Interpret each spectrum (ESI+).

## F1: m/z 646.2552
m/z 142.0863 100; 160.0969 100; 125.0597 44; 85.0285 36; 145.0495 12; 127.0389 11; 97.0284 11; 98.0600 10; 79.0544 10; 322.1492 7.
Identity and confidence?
The ion is C25H44NO18+. Class: Organooxygen compounds. RT = 1.1 min.
Assigned peaks: m/z 322.1492 C13H24NO8+; m/z 160.0969 C7H14NO3+; m/z 145.0495 C6H9O4+; m/z 142.0863 C7H12NO2+; m/z 127.0389 C6H7O3+; m/z 125.0597 C7H9O2+; m/z 98.0600 C5H8NO+; m/z 97.0284 C5H5O2+; m/z 85.0285 C4H5O2+; m/z 79.0544 C6H7+

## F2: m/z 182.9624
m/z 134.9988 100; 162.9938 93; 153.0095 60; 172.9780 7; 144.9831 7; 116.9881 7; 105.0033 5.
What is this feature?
Not annotated. RT = 0.8 min

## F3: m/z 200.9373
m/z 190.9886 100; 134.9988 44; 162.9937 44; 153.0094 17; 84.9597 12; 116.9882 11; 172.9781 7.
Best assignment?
No confident match or formula. RT = 0.9 min

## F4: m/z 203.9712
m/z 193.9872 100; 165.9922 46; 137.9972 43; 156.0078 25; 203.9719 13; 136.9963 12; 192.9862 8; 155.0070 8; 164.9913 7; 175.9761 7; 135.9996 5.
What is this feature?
Not annotated. RT = 0.9 min

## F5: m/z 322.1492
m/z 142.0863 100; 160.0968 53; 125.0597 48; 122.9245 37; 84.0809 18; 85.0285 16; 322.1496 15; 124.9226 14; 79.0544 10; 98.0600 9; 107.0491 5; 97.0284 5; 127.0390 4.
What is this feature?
Likely formula C13H23NO8 ([M+H]+, ion C13H24NO8+). RT = 1.0 min.
Assigned peaks: m/z 322.1496 C13H24NO8+ (precursor); m/z 160.0968 C7H14NO3+; m/z 142.0863 C7H12NO2+; m/z 127.0390 C6H7O3+; m/z 125.0597 C7H9O2+; m/z 107.0491 C7H7O+; m/z 98.0600 C5H8NO+; m/z 97.0284 C5H5O2+; m/z 85.0285 C4H5O2+; m/z 84.0809 C5H10N+; m/z 79.0544 C6H7+

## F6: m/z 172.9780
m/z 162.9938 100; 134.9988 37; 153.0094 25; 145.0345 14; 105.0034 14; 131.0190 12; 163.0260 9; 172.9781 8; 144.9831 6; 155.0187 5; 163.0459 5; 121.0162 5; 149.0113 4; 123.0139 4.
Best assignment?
Unknown. RT = 0.8 min

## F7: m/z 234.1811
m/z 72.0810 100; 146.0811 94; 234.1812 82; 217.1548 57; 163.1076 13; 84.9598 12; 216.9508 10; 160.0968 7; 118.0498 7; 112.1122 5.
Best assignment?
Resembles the [M+H]+ spectrum of 3-hydroxybutyroyl spermidine (CC(O)CC(=O)NCCCCNCCCN, m/z 232.2020); the precursor differs by +O -CH2. So [M+H]+ of C10H23N3O3. Treat the relationship as a lead only. RT = 0.9 min.
Assigned peaks: m/z 234.1812 C10H24N3O3+ (precursor); m/z 217.1548 C10H21N2O3+ (NH3 lost); m/z 163.1076 C6H15N2O3+ (C4H9N lost); m/z 160.0968 C7H14NO3+ (C3H10N2 lost); m/z 146.0811 C6H12NO3+ (C4H12N2 lost); m/z 118.0498 C4H8NO3+; m/z 112.1122 C7H14N+; m/z 72.0810 C4H10N+

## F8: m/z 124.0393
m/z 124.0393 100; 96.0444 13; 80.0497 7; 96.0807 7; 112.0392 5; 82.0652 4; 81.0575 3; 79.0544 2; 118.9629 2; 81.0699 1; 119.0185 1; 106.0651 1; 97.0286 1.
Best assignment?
The ion is C6H6NO2+. May be an in-source fragment. RT = 0.6 min.
Assigned peaks: m/z 124.0393 C6H6NO2+ (precursor); m/z 97.0286 C5H5O2+ (HCN lost); m/z 96.0444 C5H6NO+ (CO lost); m/z 80.0497 C5H6N+ (CO2 lost)

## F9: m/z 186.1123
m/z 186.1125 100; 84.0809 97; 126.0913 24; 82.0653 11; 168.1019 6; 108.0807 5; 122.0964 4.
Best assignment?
The ion is C9H16NO3+. RT = 1.1 min.
Assigned peaks: m/z 186.1125 C9H16NO3+ (precursor); m/z 168.1019 C9H14NO2+ (H2O lost); m/z 126.0913 C7H12NO+ (C2H4O2 lost); m/z 122.0964 C8H12N+ (CH2O2 + H2O lost); m/z 108.0807 C7H10N+ (C2H6O3 lost); m/z 84.0809 C5H10N+; m/z 82.0653 C5H8N+

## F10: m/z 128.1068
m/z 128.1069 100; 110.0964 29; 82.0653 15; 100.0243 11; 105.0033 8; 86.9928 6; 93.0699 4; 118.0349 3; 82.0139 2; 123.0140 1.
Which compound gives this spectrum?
The ion is C7H14NO+. RT = 1.0 min.
Assigned peaks: m/z 128.1069 C7H14NO+ (precursor); m/z 110.0964 C7H12N+ (H2O lost); m/z 93.0699 C7H9+ (H2O + NH3 lost); m/z 82.0653 C5H8N+ (C2H6O lost)

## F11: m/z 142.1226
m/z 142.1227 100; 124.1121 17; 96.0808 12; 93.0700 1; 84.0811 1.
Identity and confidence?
Tropine, C8H15NO, [M+H]+, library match (level 2). SMILES CN1C2CCC1CC(O)C2. RT = 1.1 min.
Assigned peaks: m/z 142.1227 C8H16NO+ (precursor); m/z 124.1121 C8H14N+ (H2O lost); m/z 96.0808 C6H10N+ (C2H6O lost); m/z 93.0700 C7H9+ (CH7NO lost)

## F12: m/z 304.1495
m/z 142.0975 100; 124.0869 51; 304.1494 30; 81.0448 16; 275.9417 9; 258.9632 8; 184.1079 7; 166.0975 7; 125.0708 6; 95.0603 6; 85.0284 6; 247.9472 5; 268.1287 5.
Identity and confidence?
Likely formula C12H21N3O6 ([M+H]+, ion C12H22N3O6+). RT = 0.9 min.
Chance of each structure for C12H21N3O6 [M+H]+: NC(COC1OC(CO)C(O)C(O)C1O)Cc1c[nH]cn1 (in silico): 0.16; none of these: 0.84
Assigned peaks: m/z 304.1494 C12H22N3O6+ (precursor); m/z 268.1287 C12H18N3O4+ (2 H2O lost); m/z 184.1079 C8H14N3O2+; m/z 166.0975 C8H12N3O+; m/z 142.0975 C6H12N3O+; m/z 125.0708 C6H9N2O+; m/z 124.0869 C6H10N3+; m/z 95.0603 C5H7N2+; m/z 85.0284 C4H5O2+; m/z 81.0448 C4H5N2+

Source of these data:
Source: Solanum lycopersicum
Acquired on: Q Exactive
Extract: methanol-water (1:1)
Method: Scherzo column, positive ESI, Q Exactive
Material: Roots
Title: Tomato Endophyte Positive Mode
